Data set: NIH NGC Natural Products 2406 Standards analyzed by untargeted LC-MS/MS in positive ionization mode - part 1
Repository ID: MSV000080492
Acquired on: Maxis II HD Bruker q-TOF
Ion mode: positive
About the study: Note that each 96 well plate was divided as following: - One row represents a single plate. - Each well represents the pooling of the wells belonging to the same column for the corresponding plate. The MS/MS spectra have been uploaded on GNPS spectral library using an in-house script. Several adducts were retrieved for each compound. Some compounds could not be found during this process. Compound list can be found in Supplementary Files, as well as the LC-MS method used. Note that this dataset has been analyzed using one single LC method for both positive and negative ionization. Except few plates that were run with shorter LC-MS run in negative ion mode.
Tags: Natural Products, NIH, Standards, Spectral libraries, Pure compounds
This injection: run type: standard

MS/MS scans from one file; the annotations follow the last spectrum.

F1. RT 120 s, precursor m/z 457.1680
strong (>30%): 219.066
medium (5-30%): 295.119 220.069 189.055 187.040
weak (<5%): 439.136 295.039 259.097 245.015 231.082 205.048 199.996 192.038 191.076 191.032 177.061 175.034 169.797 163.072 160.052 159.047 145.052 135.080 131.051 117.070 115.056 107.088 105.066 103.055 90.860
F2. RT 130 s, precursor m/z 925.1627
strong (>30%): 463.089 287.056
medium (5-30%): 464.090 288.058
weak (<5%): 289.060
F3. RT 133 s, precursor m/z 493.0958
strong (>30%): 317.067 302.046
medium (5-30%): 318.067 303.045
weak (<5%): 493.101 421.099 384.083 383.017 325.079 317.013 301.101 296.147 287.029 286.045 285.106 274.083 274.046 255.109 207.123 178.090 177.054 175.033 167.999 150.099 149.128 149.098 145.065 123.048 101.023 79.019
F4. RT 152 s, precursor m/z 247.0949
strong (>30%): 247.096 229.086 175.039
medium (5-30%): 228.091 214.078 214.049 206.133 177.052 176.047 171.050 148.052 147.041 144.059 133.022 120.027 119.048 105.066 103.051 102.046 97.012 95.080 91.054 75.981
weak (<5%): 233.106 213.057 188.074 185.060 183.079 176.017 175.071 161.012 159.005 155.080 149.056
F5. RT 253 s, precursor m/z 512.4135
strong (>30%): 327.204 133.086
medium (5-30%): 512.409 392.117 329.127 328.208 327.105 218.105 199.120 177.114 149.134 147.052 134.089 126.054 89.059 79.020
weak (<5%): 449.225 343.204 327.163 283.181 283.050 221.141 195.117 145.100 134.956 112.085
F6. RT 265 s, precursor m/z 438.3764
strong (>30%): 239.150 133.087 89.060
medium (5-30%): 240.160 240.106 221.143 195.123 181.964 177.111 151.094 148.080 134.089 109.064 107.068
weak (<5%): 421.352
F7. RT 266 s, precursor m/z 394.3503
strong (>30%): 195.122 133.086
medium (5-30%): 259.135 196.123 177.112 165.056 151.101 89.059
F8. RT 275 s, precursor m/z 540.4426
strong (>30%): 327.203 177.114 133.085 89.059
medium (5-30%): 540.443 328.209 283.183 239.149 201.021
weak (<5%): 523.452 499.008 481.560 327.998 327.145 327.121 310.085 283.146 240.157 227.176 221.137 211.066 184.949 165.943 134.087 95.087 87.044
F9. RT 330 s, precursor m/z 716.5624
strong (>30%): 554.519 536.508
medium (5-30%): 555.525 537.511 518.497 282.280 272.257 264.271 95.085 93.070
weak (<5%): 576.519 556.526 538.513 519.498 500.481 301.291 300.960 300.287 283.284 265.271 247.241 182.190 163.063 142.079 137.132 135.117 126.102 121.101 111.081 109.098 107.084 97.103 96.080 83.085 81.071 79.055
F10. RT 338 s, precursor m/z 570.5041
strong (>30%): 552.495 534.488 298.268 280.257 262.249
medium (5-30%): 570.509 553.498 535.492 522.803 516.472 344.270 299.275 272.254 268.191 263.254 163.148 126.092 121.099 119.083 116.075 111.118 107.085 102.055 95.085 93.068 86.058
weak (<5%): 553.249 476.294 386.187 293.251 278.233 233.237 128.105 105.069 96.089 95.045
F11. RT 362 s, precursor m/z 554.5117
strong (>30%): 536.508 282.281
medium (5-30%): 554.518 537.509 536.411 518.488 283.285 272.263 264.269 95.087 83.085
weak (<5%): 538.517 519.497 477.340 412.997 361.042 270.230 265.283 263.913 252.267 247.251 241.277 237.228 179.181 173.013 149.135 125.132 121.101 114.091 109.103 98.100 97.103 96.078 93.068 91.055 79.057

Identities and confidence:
F1 (457.1680): Likely formula C21H28O11 ([M+H]+, ion C21H29O11+).
Possible structures for C21H28O11 [M+H]+ (probability): COc1cc2oc(=O)ccc2cc1C(OC1OC(CO)C(O)C(O)C1O)C(O)C(C)(C)O, p=0.11; not listed, p=0.89
Assigned peaks: 295.119 = C15H19O6+; 219.066 = C12H11O4+; 189.055 = C11H9O3+; 187.040 = C11H7O3+
F2 (925.1627): Ion formula C42H37O24+; adduct and structure open.
Possible structures for C21H18O12 [2M+H]+ (probability): Luteolin 7-glucuronide, O=C(O)C1OC(Oc2cc(O)c3c(=O)cc(-c4ccc(O)c(O)c4)oc3c2)C(O)C(O)C1O, p=0.30; Scutellarein-7-glucuronide, O=C(O)C1OC(Oc2cc3oc(-c4ccc(O)cc4)cc(=O)c3c(O)c2O)C(O)C(O)C1O, p=0.06; not listed, p=0.64
Assigned peaks: 287.056 = C15H11O6+
F3 (493.0958): Likely formula C22H20O13 ([M+H]+, ion C22H21O13+).
Assigned peaks: 493.101 = C22H21O13+ (precursor); 317.067 = C16H13O7+
F4 (247.0949): Ion formula C14H15O4+; adduct and structure open. Likely class: Coumarins and derivatives.
Possible structures for C14H14O4 [M+H]+ (probability): Marmesin, CC(C)(O)C1Cc2cc3ccc(=O)oc3cc2O1, p=0.19; CC1(C)Oc2ccc3ccc(=O)oc3c2CC1O, p=0.09; columbianetin, CC(C)(O)C1Cc2c(ccc3ccc(=O)oc23)O1, p=0.05; Aegelinol, CC1(C)Oc2cc3oc(=O)ccc3cc2CC1O, p=0.05; not listed, p=0.62
Assigned peaks: 247.096 = C14H15O4+ (precursor); 229.086 = C14H13O3+; 213.057 = C13H9O3+; 185.060 = C12H9O2+; 183.079 = C13H11O+; 175.039 = C10H7O3+; 119.048 = C8H7O+; 91.054 = C7H7+
F5 (512.4135): Ion formula C26H58NO8+; adduct and structure open.
Assigned peaks: 327.204 = C14H31O8+; 149.134 = C11H17+; 133.086 = C6H13O3+; 89.059 = C4H9O2+; 79.020 = C5H3O+
F6 (438.3764): Likely formula C23H48O6 ([M+NH4]+, ion C23H52NO6+).
Possible structures for C23H48O6 [M+NH4]+ (probability): 2-[2-[2-[2-(2-tridecoxyethoxy)ethoxy]ethoxy]ethoxy]ethanol, CCCCCCCCCCCCCOCCOCCOCCOCCOCCO, p=0.22; CCCCCCCCCCCC(C)OCCOCCOCCOCCOCCO (in silico), p=0.05; not listed, p=0.73
Assigned peaks: 421.352 = C23H49O6+; 239.150 = C10H23O6+; 195.123 = C8H19O5+; 109.064 = C7H9O+
F7 (394.3503): Likely formula C21H44O5 ([M+NH4]+, ion C21H48NO5+). Likely class: Organooxygen compounds.
Possible structures for C21H44O5 [M+NH4]+ (probability): 2-[2-[2-(2-tridecoxyethoxy)ethoxy]ethoxy]ethanol, CCCCCCCCCCCCCOCCOCCOCCOCCO, p=0.43; 2-[2-[2-(2-tridecan-7-yloxyethoxy)ethoxy]ethoxy]ethanol, CCCCCCC(CCCCCC)OCCOCCOCCOCCO, p=0.03; CCCCCCCCCCCC(C)OCCOCCOCCOCCO (in silico), p=0.03; not listed, p=0.51
Assigned peaks: 195.122 = C8H19O5+
F8 (540.4426): Ion formula C28H62NO8+; adduct and structure open.
Assigned peaks: 540.443 = C28H62NO8+ (precursor); 327.203 = C14H31O8+; 239.149 = C10H23O6+; 87.044 = C4H7O2+
F9 (716.5624): Likely formula C40H77NO9 ([M+H]+, ion C40H78NO9+).
Assigned peaks: 554.519 = C34H68NO4+; 536.508 = C34H66NO3+; 518.497 = C34H64NO2+; 282.280 = C18H36NO+; 272.257 = C16H34NO2+; 264.271 = C18H34N+; 135.117 = C10H15+; 121.101 = C9H13+; 95.085 = C7H11+; 93.070 = C7H9+
F10 (570.5041): Likely formula C34H67NO5 ([M+H]+, ion C34H68NO5+).
Assigned peaks: 570.509 = C34H68NO5+ (precursor); 552.495 = C34H66NO4+; 534.488 = C34H64NO3+; 516.472 = C34H62NO2+; 299.275 = C22H35+; 268.191 = C15H26NO3+; 163.148 = C12H19+; 126.092 = C7H12NO+; 121.099 = C9H13+; 111.118 = C8H15+; 107.085 = C8H11+; 102.055 = C4H8NO2+; 95.085 = C7H11+; 93.068 = C7H9+
F11 (554.5117): Likely formula C34H67NO4 ([M+H]+, ion C34H68NO4+). Likely class: Sphingolipids.
Assigned peaks: 554.518 = C34H68NO4+ (precursor); 536.508 = C34H66NO3+; 518.488 = C34H64NO2+; 282.281 = C18H36NO+; 264.269 = C18H34N+; 121.101 = C9H13+; 95.087 = C7H11+; 83.085 = C6H11+
